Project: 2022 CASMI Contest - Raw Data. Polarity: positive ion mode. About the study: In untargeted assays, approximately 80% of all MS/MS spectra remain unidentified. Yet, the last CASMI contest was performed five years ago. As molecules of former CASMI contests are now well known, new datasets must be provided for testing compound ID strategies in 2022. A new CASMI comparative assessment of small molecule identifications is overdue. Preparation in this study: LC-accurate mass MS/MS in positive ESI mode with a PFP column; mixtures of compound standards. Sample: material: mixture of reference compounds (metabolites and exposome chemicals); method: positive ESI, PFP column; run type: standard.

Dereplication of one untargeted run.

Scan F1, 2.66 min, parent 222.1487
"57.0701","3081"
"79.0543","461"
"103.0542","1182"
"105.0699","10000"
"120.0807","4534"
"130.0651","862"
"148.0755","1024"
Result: Composition C13H20NO2+; not identified further.
Peak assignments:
  148.0755 = C9H10NO+
  120.0807 = C8H10N+
  105.0699 = C8H9+
  103.0542 = C8H7+
  79.0543 = C6H7+
  57.0701 = C4H9+

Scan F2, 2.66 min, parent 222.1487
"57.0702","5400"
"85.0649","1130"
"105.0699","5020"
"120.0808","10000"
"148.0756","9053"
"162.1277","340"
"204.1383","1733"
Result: Composition C13H20NO2+; not identified further.
Peak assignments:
  204.1383 = C13H18NO+
  148.0756 = C9H10NO+
  120.0808 = C8H10N+
  105.0699 = C8H9+
  85.0649 = C5H9O+
  57.0702 = C4H9+

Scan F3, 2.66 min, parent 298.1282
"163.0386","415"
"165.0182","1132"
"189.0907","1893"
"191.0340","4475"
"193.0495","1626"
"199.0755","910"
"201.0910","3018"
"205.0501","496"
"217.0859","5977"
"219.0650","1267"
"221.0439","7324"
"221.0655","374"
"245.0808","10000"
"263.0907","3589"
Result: Composition C14H20NO6+; not identified further. Class: Isocoumarins and derivatives.
Peak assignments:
  263.0907 = C14H15O5+
  245.0808 = C14H13O4+
  221.0439 = C11H9O5+
  219.0650 = C12H11O4+
  217.0859 = C13H13O3+
  205.0501 = C11H9O4+
  201.0910 = C13H13O2+
  199.0755 = C13H11O2+
  193.0495 = C10H9O4+
  189.0907 = C12H13O2+
  165.0182 = C8H5O4+
  163.0386 = C9H7O3+

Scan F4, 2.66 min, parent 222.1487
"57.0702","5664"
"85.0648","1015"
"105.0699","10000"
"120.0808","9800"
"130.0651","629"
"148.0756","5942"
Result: Composition C13H20NO2+; not identified further.
Peak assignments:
  148.0756 = C9H10NO+
  120.0808 = C8H10N+
  105.0699 = C8H9+
  85.0648 = C5H9O+
  57.0702 = C4H9+

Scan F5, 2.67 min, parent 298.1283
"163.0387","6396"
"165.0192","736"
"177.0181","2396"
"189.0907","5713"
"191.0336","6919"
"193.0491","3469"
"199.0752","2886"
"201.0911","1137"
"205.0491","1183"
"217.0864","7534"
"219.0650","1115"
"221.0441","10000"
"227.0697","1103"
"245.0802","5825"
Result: Likely formula C14H16O6 ([M+NH4]+, ion C14H20NO6+). Class: Isocoumarins and derivatives.
Peak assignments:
  245.0802 = C14H13O4+
  227.0697 = C14H11O3+
  221.0441 = C11H9O5+
  219.0650 = C12H11O4+
  217.0864 = C13H13O3+
  205.0491 = C11H9O4+
  201.0911 = C13H13O2+
  199.0752 = C13H11O2+
  193.0491 = C10H9O4+
  189.0907 = C12H13O2+
  163.0387 = C9H7O3+
Ranked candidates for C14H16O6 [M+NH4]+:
  CC(O)CC(O)Cc1cc2cc(O)cc(O)c2c(=O)o1: 49%
  not listed: 51%

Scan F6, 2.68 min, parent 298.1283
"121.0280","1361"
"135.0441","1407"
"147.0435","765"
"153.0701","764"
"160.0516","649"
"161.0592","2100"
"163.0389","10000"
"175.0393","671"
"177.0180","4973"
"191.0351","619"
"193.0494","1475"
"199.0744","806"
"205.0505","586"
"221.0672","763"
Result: Likely formula C14H16O6 ([M+NH4]+, ion C14H20NO6+). Class: Isocoumarins and derivatives.
Peak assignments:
  199.0744 = C13H11O2+
  193.0494 = C10H9O4+
  163.0389 = C9H7O3+
  161.0592 = C10H9O2+
  153.0701 = C12H9+
  147.0435 = C9H7O2+
  135.0441 = C8H7O2+
  121.0280 = C7H5O2+
Ranked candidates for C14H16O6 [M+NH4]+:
  CC(O)CC(O)Cc1cc2cc(O)cc(O)c2c(=O)o1: 43%
  not listed: 57%

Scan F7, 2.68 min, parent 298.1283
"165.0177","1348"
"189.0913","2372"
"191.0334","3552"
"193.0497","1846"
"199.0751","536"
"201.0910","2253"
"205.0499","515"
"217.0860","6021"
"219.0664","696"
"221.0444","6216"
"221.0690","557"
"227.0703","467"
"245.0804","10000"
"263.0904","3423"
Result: Likely formula C14H16O6 ([M+NH4]+, ion C14H20NO6+). Class: Isocoumarins and derivatives.
Peak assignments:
  263.0904 = C14H15O5+
  245.0804 = C14H13O4+
  227.0703 = C14H11O3+
  221.0444 = C11H9O5+
  217.0860 = C13H13O3+
  205.0499 = C11H9O4+
  201.0910 = C13H13O2+
  199.0751 = C13H11O2+
  193.0497 = C10H9O4+
  189.0913 = C12H13O2+
  165.0177 = C8H5O4+
Ranked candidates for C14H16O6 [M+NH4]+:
  CC(O)CC(O)Cc1cc2cc(O)cc(O)c2c(=O)o1: 49%
  not listed: 51%

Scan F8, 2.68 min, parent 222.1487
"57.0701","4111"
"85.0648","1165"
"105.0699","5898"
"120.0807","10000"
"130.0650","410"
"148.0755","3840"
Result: Composition C13H20NO2+; not identified further.
Peak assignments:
  148.0755 = C9H10NO+
  120.0807 = C8H10N+
  105.0699 = C8H9+
  85.0648 = C5H9O+
  57.0701 = C4H9+

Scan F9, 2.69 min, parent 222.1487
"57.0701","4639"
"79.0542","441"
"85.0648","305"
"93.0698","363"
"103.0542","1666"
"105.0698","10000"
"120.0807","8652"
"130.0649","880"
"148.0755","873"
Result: Composition C13H20NO2+; not identified further.
Peak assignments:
  148.0755 = C9H10NO+
  120.0807 = C8H10N+
  105.0698 = C8H9+
  103.0542 = C8H7+
  79.0542 = C6H7+
  57.0701 = C4H9+

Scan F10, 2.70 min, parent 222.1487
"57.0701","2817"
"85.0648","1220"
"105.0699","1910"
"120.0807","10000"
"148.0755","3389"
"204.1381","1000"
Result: Composition C13H20NO2+; not identified further.
Peak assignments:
  204.1381 = C13H18NO+
  148.0755 = C9H10NO+
  120.0807 = C8H10N+
  105.0699 = C8H9+
  85.0648 = C5H9O+
  57.0701 = C4H9+

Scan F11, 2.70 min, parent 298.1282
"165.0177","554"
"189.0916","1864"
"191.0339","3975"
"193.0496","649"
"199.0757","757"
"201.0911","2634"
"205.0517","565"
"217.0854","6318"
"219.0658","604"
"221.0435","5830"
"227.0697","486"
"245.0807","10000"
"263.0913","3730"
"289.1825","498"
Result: Likely formula C14H16O6 ([M+NH4]+, ion C14H20NO6+). Class: Isocoumarins and derivatives.
Peak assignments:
  263.0913 = C14H15O5+
  245.0807 = C14H13O4+
  227.0697 = C14H11O3+
  221.0435 = C11H9O5+
  219.0658 = C12H11O4+
  217.0854 = C13H13O3+
  201.0911 = C13H13O2+
  199.0757 = C13H11O2+
  193.0496 = C10H9O4+
  189.0916 = C12H13O2+
  165.0177 = C8H5O4+
Ranked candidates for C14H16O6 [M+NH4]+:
  CC(O)CC(O)Cc1cc2cc(O)cc(O)c2c(=O)o1: 49%
  not listed: 51%

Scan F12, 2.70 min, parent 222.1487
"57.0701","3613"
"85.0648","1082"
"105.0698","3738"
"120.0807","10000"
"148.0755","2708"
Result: Composition C13H20NO2+; not identified further.
Peak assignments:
  148.0755 = C9H10NO+
  120.0807 = C8H10N+
  105.0698 = C8H9+
  85.0648 = C5H9O+
  57.0701 = C4H9+

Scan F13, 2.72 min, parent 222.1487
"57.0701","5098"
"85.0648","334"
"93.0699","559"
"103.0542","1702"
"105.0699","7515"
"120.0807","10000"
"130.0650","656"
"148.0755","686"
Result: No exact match. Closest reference: Bestatin, CC(C)CC(NC(=O)C(O)C(N)Cc1ccccc1)C(=O)O ([M+H]+ 309.1809), shifted by -87.0320 (-C3H5NO2). Likely C13H19NO2, observed as [M+H]+. The scaffold is a hypothesis.
Peak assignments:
  120.0807 = C8H10N+
  105.0699 = C8H9+
  103.0542 = C8H7+
  93.0699 = C7H9+
  85.0648 = C5H9O+
  57.0701 = C4H9+

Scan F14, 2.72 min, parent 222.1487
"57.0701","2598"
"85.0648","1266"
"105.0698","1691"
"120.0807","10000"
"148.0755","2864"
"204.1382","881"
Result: Composition C13H20NO2+; not identified further.
Peak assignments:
  204.1382 = C13H18NO+
  148.0755 = C9H10NO+
  120.0807 = C8H10N+
  105.0698 = C8H9+
  85.0648 = C5H9O+
  57.0701 = C4H9+

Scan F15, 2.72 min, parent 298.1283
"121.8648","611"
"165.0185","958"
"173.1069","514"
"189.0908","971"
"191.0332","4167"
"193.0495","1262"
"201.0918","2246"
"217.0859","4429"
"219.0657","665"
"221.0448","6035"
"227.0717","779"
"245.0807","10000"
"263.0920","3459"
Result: Likely formula C14H16O6 ([M+NH4]+, ion C14H20NO6+). Class: Isocoumarins and derivatives.
Peak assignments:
  263.0920 = C14H15O5+
  245.0807 = C14H13O4+
  221.0448 = C11H9O5+
  219.0657 = C12H11O4+
  217.0859 = C13H13O3+
  201.0918 = C13H13O2+
  193.0495 = C10H9O4+
  189.0908 = C12H13O2+
  165.0185 = C8H5O4+
Ranked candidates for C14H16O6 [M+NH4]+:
  CC(O)CC(O)Cc1cc2cc(O)cc(O)c2c(=O)o1: 49%
  not listed: 51%

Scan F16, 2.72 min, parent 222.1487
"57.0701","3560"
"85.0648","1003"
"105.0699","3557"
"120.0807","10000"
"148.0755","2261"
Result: Composition C13H20NO2+; not identified further.
Peak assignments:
  148.0755 = C9H10NO+
  120.0807 = C8H10N+
  105.0699 = C8H9+
  85.0648 = C5H9O+
  57.0701 = C4H9+

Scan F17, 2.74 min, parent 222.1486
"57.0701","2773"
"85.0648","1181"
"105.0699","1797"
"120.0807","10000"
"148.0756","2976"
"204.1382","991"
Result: Composition C13H20NO2+; not identified further.
Peak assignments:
  204.1382 = C13H18NO+
  148.0756 = C9H10NO+
  120.0807 = C8H10N+
  105.0699 = C8H9+
  85.0648 = C5H9O+
  57.0701 = C4H9+

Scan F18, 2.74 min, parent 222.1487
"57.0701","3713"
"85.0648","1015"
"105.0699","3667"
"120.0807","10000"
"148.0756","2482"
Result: Composition C13H20NO2+; not identified further.
Peak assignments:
  148.0756 = C9H10NO+
  120.0807 = C8H10N+
  105.0699 = C8H9+
  85.0648 = C5H9O+
  57.0701 = C4H9+

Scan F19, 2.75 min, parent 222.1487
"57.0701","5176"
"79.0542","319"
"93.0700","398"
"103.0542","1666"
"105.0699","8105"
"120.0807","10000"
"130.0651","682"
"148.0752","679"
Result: Composition C13H20NO2+; not identified further.
Peak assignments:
  148.0752 = C9H10NO+
  120.0807 = C8H10N+
  105.0699 = C8H9+
  103.0542 = C8H7+
  57.0701 = C4H9+

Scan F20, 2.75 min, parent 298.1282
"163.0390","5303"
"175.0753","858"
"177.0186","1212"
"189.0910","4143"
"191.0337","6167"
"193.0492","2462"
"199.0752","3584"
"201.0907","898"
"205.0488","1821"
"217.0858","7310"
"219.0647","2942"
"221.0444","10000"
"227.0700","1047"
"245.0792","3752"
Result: Level 3: related to the [M+NH4]+ ion of 3-(2,4-dihydroxypentyl)-8-hydroxy-6-methoxyisochromen-1-one, COc1cc(O)c2c(=O)oc(CC(O)CC(C)O)cc2c1, with -CH2 (-14.0157 Da). So [M+NH4]+ of C14H16O6. The scaffold is a hypothesis.
Peak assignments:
  227.0700 = C14H11O3+
  221.0444 = C11H9O5+
  219.0647 = C12H11O4+
  217.0858 = C13H13O3+
  205.0488 = C11H9O4+
  201.0907 = C13H13O2+
  199.0752 = C13H11O2+
  193.0492 = C10H9O4+
  189.0910 = C12H13O2+
  175.0753 = C11H11O2+
  163.0390 = C9H7O3+
